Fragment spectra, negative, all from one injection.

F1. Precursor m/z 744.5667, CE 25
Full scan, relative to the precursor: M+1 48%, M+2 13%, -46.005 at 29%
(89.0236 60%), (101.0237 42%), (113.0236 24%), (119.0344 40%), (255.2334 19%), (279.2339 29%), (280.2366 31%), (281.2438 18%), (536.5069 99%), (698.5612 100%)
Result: Ion formula C41H78NO10-; adduct and structure open. Confidence 0.97. RT 9.6 min.

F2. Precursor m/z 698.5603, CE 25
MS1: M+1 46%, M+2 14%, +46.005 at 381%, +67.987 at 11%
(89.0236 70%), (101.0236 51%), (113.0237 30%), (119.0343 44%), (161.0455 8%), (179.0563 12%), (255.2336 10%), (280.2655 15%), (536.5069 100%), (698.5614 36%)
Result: C40H76NO8-; most likely C40H77NO8 as [M-H]-. No structure assigned. Likely class: Sphingolipids. Confidence 0.99. RT 9.7 min.

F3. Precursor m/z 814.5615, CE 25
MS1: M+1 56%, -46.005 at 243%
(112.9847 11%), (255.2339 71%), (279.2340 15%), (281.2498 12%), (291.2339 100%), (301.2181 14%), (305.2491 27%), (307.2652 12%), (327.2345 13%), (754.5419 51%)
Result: PC 16:0_19:3, C43H80NO8P, [M+HCOO]-; phosphatidylcholine by its class-specific fragments. RT 9.7 min.

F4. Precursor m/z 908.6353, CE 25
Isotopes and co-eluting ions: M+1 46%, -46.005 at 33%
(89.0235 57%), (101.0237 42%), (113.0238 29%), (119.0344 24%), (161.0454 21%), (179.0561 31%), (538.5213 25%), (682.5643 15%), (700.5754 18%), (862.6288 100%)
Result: Ion formula C47H90NO15-; adduct and structure open. Likely class: Sphingolipids. Confidence 0.98. RT 9.7 min.

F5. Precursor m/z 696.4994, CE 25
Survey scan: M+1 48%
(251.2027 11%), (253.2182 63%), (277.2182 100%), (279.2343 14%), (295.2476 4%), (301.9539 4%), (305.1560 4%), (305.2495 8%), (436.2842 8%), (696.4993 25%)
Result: C39H71NO7P-; most likely C39H72NO7P as [M-H]-. No structure assigned. Likely class: Glycerophospholipids. Confidence 0.98. RT 9.7 min.

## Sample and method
Organism or sample type: Homo sapiens
Instrument: ABI Sciex 6600 TripleTOF
Sample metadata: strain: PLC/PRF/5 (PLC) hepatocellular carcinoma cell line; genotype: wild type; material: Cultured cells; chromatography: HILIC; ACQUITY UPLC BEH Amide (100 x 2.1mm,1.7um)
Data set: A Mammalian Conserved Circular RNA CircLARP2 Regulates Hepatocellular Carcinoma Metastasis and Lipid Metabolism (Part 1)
